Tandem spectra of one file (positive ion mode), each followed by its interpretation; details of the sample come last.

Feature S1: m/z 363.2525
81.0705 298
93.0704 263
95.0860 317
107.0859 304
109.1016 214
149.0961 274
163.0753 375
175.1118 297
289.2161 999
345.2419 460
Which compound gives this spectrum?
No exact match. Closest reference: alprostadil, CCCCCC(O)C=CC1C(O)CC(=O)C1CCCCCCC(=O)O ([M+H-H2O]+ 337.2373), shifted by +26.0157 (+C2H2). That gives C22H35O4+. The scaffold is a hypothesis. tR 10.2 min.
Peak formulas, by exact mass: 345.2419: C22H33O3+ (loss of H2O); 289.2161: C19H29O2+ (loss of C3H6O2); 109.1016: C8H13+; 107.0859: C8H11+; 95.0860: C7H11+; 93.0704: C7H9+; 81.0705: C6H9+

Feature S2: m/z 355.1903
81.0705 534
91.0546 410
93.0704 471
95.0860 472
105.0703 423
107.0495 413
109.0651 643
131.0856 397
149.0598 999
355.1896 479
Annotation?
Ion formula C22H27O4+; adduct and structure open. tR 10.2 min.
Peak formulas, by exact mass: 355.1896: C22H27O4+ (precursor); 149.0598: C9H9O2+; 109.0651: C7H9O+; 107.0495: C7H7O+; 105.0703: C8H9+; 95.0860: C7H11+; 93.0704: C7H9+; 91.0546: C7H7+; 81.0705: C6H9+

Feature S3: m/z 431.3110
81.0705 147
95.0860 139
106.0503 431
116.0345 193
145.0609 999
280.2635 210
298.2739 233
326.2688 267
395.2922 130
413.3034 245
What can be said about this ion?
Ion C22H43N2O6+, likely [M+H]+ of C22H42N2O6; structure open. Class: Carboxylic acids and derivatives. tR 10.2 min.
Peak formulas, by exact mass: 326.2688: C19H36NO3+; 298.2739: C18H36NO2+; 280.2635: C18H34NO+; 145.0609: C5H9N2O3+; 116.0345: C4H6NO3+; 106.0503: C3H8NO3+; 95.0860: C7H11+; 81.0705: C6H9+
Structure candidates for C22H42N2O6 [M+H]+, most likely first: N-3-hydroxy-13-methyl-hexadecanoyl glycyl-serine, CC(C)CCCCCCCCCCCC(O)CC(=O)NCC(=O)NC(CO)C(=O)O (0.30); CCCCCCCCCCCCCCC(O)CC(=O)NCC(=O)NC(CO)C(=O)O (in silico) (0.03); CCCC(C)CCCCCCCCCC(O)CC(=O)NCC(=O)NC(CO)C(=O)O (0.03); something else (0.64)

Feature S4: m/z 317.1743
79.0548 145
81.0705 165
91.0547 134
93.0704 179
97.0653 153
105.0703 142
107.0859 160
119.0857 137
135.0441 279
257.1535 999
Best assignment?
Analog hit: 4-Androsten-11beta-ol-3,17-dione | CC12CC(O)C3C(CCC4=CC(=O)CCC43C)C1CCC2=O | [M+H]+ | delta +13.9793 | +O -H2. So [M+H]+ of C19H24O4. The link is tentative. tR 10.2 min.
Peak formulas, by exact mass: 135.0441: C8H7O2+; 119.0857: C9H11+; 107.0859: C8H11+; 105.0703: C8H9+; 97.0653: C6H9O+; 93.0704: C7H9+; 91.0547: C7H7+; 81.0705: C6H9+; 79.0548: C6H7+

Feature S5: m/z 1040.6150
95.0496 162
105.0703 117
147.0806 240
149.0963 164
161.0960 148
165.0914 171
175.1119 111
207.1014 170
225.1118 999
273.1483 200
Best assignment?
Ion C54H90NO18+, likely [M+NH4]+ of C54H86O18; structure open. tR 10.3 min.
Peak formulas, by exact mass: 273.1483: C17H21O3+; 225.1118: C12H17O4+; 207.1014: C12H15O3+; 175.1119: C12H15O+; 165.0914: C10H13O2+; 161.0960: C11H13O+; 149.0963: C10H13O+; 147.0806: C10H11O+; 105.0703: C8H9+; 95.0496: C6H7O+

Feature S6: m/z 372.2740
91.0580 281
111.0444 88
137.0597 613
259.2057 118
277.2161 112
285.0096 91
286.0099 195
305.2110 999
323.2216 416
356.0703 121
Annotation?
Ion C20H38NO5+, likely [M+NH4]+ of C20H34O5; structure open. tR 10.4 min.
Peak formulas, by exact mass: 323.2216: C19H31O4+ (loss of CH7NO); 305.2110: C19H29O3+ (loss of CH9NO2); 277.2161: C18H29O2+ (loss of C2H9NO3); 259.2057: C18H27O+; 137.0597: C8H9O2+; 111.0444: C6H7O2+
Structure candidates for C20H34O5 [M+NH4]+, most likely first: COC(=O)CCCCCCCCCCCCC1(O)OC(=O)C(C)=C1C (0.08); COC1(CCCCCCCCCCCCC(=O)O)OC(=O)C(C)=C1C (in silico) (0.07); something else (0.85)

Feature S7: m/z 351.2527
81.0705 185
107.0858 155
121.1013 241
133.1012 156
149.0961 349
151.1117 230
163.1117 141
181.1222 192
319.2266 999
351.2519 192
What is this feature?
Ion C21H35O4+, likely [M+H]+ of C21H34O4; structure open. tR 10.5 min.
Peak formulas, by exact mass: 351.2519: C21H35O4+ (precursor); 319.2266: C20H31O3+ (loss of CH4O); 181.1222: C11H17O2+; 163.1117: C11H15O+; 151.1117: C10H15O+; 149.0961: C10H13O+; 107.0858: C8H11+; 81.0705: C6H9+

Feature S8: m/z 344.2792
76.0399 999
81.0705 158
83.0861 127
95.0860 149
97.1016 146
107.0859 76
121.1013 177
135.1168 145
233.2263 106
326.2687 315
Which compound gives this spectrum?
Ion formula C19H38NO4+; adduct and structure open. Class: Carboxylic acids and derivatives. tR 10.5 min.
Peak formulas, by exact mass: 326.2687: C19H36NO3+ (loss of H2O); 233.2263: C17H29+; 135.1168: C10H15+; 107.0859: C8H11+; 97.1016: C7H13+; 95.0860: C7H11+; 83.0861: C6H11+; 81.0705: C6H9+; 76.0399: C2H6NO2+

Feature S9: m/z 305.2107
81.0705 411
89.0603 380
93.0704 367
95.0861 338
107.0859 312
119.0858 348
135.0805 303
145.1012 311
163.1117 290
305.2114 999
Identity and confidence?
Ion formula C19H29O3+; adduct and structure open. tR 10.6 min.
Peak formulas, by exact mass: 305.2114: C19H29O3+ (precursor); 163.1117: C11H15O+; 119.0858: C9H11+; 107.0859: C8H11+; 95.0861: C7H11+; 93.0704: C7H9+; 81.0705: C6H9+

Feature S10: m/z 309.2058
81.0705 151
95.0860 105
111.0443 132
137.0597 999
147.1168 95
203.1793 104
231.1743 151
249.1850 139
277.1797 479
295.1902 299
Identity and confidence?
Ion formula C18H29O4+; adduct and structure open. tR 10.6 min.
Peak formulas, by exact mass: 295.1902: C17H27O4+ (loss of CH2); 277.1797: C17H25O3+ (loss of CH4O); 249.1850: C16H25O2+ (loss of C2H4O2); 231.1743: C16H23O+ (loss of C2H6O3); 203.1793: C15H23+; 147.1168: C11H15+; 137.0597: C8H9O2+; 111.0443: C6H7O2+; 95.0860: C7H11+; 81.0705: C6H9+

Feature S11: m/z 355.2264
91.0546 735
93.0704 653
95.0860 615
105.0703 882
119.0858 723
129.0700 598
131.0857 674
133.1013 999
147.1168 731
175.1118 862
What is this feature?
Ion formula C23H31O3+; adduct and structure open. tR 10.6 min.
Peak formulas, by exact mass: 175.1118: C12H15O+; 147.1168: C11H15+; 129.0700: C10H9+; 119.0858: C9H11+; 105.0703: C8H9+; 95.0860: C7H11+; 93.0704: C7H9+; 91.0546: C7H7+

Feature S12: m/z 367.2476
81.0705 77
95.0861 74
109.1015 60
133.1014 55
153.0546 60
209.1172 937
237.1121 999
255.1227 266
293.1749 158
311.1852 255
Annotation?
Ion formula probably C21H35O5+. tR 10.6 min.
Peak formulas, by exact mass: 311.1852: C17H27O5+ (loss of C4H8); 293.1749: C17H25O4+ (loss of C4H10O); 255.1227: C13H19O5+; 237.1121: C13H17O4+; 209.1172: C12H17O3+; 153.0546: C8H9O3+; 109.1015: C8H13+; 95.0861: C7H11+; 81.0705: C6H9+

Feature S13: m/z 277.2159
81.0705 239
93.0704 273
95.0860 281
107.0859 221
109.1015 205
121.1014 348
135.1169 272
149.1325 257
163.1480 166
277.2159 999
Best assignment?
Ion formula C18H29O2+; adduct and structure open. tR 10.7 min.
Peak formulas, by exact mass: 277.2159: C18H29O2+ (precursor); 163.1480: C12H19+; 149.1325: C11H17+; 135.1169: C10H15+; 109.1015: C8H13+; 107.0859: C8H11+; 95.0860: C7H11+; 93.0704: C7H9+; 81.0705: C6H9+

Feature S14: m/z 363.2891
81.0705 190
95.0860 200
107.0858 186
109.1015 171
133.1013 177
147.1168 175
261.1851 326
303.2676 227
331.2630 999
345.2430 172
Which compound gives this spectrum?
Ion formula C23H39O3+; adduct and structure open. tR 10.7 min.
Peak formulas, by exact mass: 331.2630: C22H35O2+ (loss of CH4O); 303.2676: C21H35O+ (loss of C2H4O2); 261.1851: C17H25O2+; 147.1168: C11H15+; 109.1015: C8H13+; 107.0858: C8H11+; 95.0860: C7H11+; 81.0705: C6H9+

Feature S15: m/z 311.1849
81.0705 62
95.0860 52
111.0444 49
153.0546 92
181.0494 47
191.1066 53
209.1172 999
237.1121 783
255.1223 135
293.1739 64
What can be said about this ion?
Ion formula probably C17H27O5+. Possibly an in-source product of S12. tR 10.7 min.
Peak formulas, by exact mass: 255.1223: C13H19O5+ (loss of C4H8); 237.1121: C13H17O4+ (loss of C4H10O); 209.1172: C12H17O3+; 191.1066: C12H15O2+; 181.0494: C9H9O4+; 153.0546: C8H9O3+; 111.0444: C6H7O2+; 95.0860: C7H11+; 81.0705: C6H9+

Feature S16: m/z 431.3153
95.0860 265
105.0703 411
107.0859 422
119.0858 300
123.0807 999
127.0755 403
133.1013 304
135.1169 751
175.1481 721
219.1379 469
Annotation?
Ion formula C27H43O4+; adduct and structure open. tR 10.8 min.
Peak formulas, by exact mass: 219.1379: C14H19O2+; 175.1481: C13H19+; 135.1169: C10H15+; 127.0755: C7H11O2+; 119.0858: C9H11+; 107.0859: C8H11+; 105.0703: C8H9+; 95.0860: C7H11+

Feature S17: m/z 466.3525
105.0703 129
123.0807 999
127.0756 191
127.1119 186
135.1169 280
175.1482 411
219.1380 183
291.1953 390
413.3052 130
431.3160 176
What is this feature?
Ion formula probably C27H48NO5+. tR 10.8 min.
Peak formulas, by exact mass: 431.3160: C27H43O4+ (loss of H2O + NH3); 413.3052: C27H41O3+ (loss of 2 H2O + NH3); 291.1953: C18H27O3+; 219.1380: C14H19O2+; 175.1482: C13H19+; 135.1169: C10H15+; 127.1119: C8H15O+; 127.0756: C7H11O2+; 105.0703: C8H9+

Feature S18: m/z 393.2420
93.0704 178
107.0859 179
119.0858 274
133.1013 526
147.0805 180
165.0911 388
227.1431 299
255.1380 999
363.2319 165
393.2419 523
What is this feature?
Ion formula C26H33O3+; adduct and structure open. tR 10.8 min.
Peak formulas, by exact mass: 393.2419: C26H33O3+ (precursor); 363.2319: C25H31O2+ (loss of CH2O); 255.1380: C17H19O2+; 227.1431: C16H19O+; 165.0911: C10H13O2+; 147.0805: C10H11O+; 119.0858: C9H11+; 107.0859: C8H11+; 93.0704: C7H9+

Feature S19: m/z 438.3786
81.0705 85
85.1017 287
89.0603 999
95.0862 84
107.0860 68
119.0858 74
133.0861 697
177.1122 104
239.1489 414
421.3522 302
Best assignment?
Ion C23H52NO6+, likely [M+NH4]+ of C23H48O6; structure open. Class: Organooxygen compounds. tR 10.8 min.
Peak formulas, by exact mass: 421.3522: C23H49O6+ (loss of NH3); 239.1489: C10H23O6+; 119.0858: C9H11+; 107.0860: C8H11+; 95.0862: C7H11+; 85.1017: C6H13+; 81.0705: C6H9+
Structure candidates for C23H48O6 [M+NH4]+, most likely first: 2-[2-[2-[2-(2-tridecoxyethoxy)ethoxy]ethoxy]ethoxy]ethanol, CCCCCCCCCCCCCOCCOCCOCCOCCOCCO (0.30); something else (0.70)

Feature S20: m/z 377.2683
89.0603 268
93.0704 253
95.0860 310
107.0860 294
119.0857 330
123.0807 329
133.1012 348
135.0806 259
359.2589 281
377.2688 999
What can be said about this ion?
Ion C23H37O4+, likely [M+H]+ of C23H36O4; structure open. tR 10.8 min.
Peak formulas, by exact mass: 377.2688: C23H37O4+ (precursor); 359.2589: C23H35O3+ (loss of H2O); 119.0857: C9H11+; 107.0860: C8H11+; 95.0860: C7H11+; 93.0704: C7H9+

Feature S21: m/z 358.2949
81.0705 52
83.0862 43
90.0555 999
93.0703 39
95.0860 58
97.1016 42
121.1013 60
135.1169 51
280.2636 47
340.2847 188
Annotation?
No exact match. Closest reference: 2-(3-hydroxyheptadecanamido)acetic acid, CCCCCCCCCCCCCCC(O)CC(=O)NCC(=O)O ([M+H]+ 344.2795), shifted by +14.0157 (+CH2). Ion C20H40NO4+, neutral C20H39NO4. Probably one more CH2 (methylated form or homolog); the site is not known. Treat the relationship as a lead only. tR 10.9 min.
Peak formulas, by exact mass: 340.2847: C20H38NO3+ (loss of H2O); 280.2636: C18H34NO+ (loss of C2H6O3); 135.1169: C10H15+; 97.1016: C7H13+; 95.0860: C7H11+; 93.0703: C7H9+; 90.0555: C3H8NO2+; 83.0862: C6H11+; 81.0705: C6H9+

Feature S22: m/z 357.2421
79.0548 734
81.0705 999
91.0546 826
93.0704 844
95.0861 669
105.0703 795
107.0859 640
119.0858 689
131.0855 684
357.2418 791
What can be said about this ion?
Ion formula C23H33O3+; adduct and structure open. tR 10.9 min.
Peak formulas, by exact mass: 357.2418: C23H33O3+ (precursor); 119.0858: C9H11+; 107.0859: C8H11+; 105.0703: C8H9+; 95.0861: C7H11+; 93.0704: C7H9+; 91.0546: C7H7+; 81.0705: C6H9+; 79.0548: C6H7+

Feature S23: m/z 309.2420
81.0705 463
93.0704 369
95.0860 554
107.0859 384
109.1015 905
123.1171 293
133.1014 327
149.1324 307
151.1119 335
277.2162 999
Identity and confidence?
Ion formula C19H33O3+; adduct and structure open. Possibly formed in the source. tR 10.9 min.
Peak formulas, by exact mass: 277.2162: C18H29O2+ (loss of CH4O); 151.1119: C10H15O+; 149.1324: C11H17+; 123.1171: C9H15+; 109.1015: C8H13+; 107.0859: C8H11+; 95.0860: C7H11+; 93.0704: C7H9+; 81.0705: C6H9+

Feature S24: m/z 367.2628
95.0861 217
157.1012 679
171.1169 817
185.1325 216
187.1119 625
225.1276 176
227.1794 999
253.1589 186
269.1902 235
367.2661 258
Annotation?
Ion formula probably C25H35O2+. tR 10.9 min.
Peak formulas, by exact mass: 367.2661: C25H35O2+ (precursor); 269.1902: C19H25O+ (loss of C6H10O); 253.1589: C18H21O+; 227.1794: C17H23+; 225.1276: C16H17O+; 187.1119: C13H15O+; 185.1325: C14H17+; 171.1169: C13H15+; 157.1012: C12H13+; 95.0861: C7H11+

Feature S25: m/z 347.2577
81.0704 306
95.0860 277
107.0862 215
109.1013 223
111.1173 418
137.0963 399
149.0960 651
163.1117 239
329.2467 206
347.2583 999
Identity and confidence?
Ion formula C22H35O3+; adduct and structure open. tR 10.9 min.
Peak formulas, by exact mass: 347.2583: C22H35O3+ (precursor); 329.2467: C22H33O2+ (loss of H2O); 163.1117: C11H15O+; 149.0960: C10H13O+; 137.0963: C9H13O+; 111.1173: C8H15+; 109.1013: C8H13+; 107.0862: C8H11+; 95.0860: C7H11+; 81.0704: C6H9+

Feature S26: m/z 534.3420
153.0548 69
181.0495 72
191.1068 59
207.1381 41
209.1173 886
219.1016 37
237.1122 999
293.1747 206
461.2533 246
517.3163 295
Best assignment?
Ion C30H48NO7+, likely [M+NH4]+ of C30H44O7; structure open. tR 11.0 min.
Peak formulas, by exact mass: 517.3163: C30H45O7+ (loss of NH3); 461.2533: C26H37O7+ (loss of C4H11N); 293.1747: C17H25O4+; 237.1122: C13H17O4+; 209.1173: C12H17O3+; 207.1381: C13H19O2+; 191.1068: C12H15O2+; 181.0495: C9H9O4+; 153.0548: C8H9O3+

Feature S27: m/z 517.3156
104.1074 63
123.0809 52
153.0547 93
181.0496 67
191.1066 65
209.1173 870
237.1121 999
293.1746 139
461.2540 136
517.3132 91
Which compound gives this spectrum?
Ion formula probably C30H45O7+. Co-elutes with S26, which gives this ion as a fragment: possibly formed in the source. tR 11.0 min.
Peak formulas, by exact mass: 517.3132: C30H45O7+ (precursor); 461.2540: C26H37O7+ (loss of C4H8); 293.1746: C17H25O4+; 237.1121: C13H17O4+; 209.1173: C12H17O3+; 191.1066: C12H15O2+; 181.0496: C9H9O4+; 153.0547: C8H9O3+

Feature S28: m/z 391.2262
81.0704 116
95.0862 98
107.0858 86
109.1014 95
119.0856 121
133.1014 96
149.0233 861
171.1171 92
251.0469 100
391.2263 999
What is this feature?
Ion formula probably C26H31O3+. tR 11.0 min.
Peak formulas, by exact mass: 391.2263: C26H31O3+ (precursor); 171.1171: C13H15+; 149.0233: C8H5O3+; 119.0856: C9H11+; 109.1014: C8H13+; 107.0858: C8H11+; 95.0862: C7H11+; 81.0704: C6H9+

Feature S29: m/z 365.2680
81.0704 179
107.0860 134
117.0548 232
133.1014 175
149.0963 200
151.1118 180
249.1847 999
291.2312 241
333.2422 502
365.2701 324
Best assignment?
Ion formula C22H37O4+; adduct and structure open. tR 11.1 min.
Peak formulas, by exact mass: 365.2701: C22H37O4+ (precursor); 333.2422: C21H33O3+ (loss of CH4O); 291.2312: C19H31O2+ (loss of C3H6O2); 249.1847: C16H25O2+; 151.1118: C10H15O+; 149.0963: C10H13O+; 117.0548: C5H9O3+; 107.0860: C8H11+; 81.0704: C6H9+

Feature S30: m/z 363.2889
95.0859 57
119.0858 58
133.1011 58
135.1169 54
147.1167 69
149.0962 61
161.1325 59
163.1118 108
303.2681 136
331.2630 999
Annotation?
Ion formula C23H39O3+; adduct and structure open. tR 11.2 min.
Peak formulas, by exact mass: 331.2630: C22H35O2+ (loss of CH4O); 303.2681: C21H35O+ (loss of C2H4O2); 163.1118: C11H15O+; 161.1325: C12H17+; 149.0962: C10H13O+; 147.1167: C11H15+; 135.1169: C10H15+; 119.0858: C9H11+; 95.0859: C7H11+

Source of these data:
Source given for the study: environmental samples
Mass spectrometer: Q Exactive
Method: IODA acquisition, positive mode
Material: seawater dissolved organic matter
Study: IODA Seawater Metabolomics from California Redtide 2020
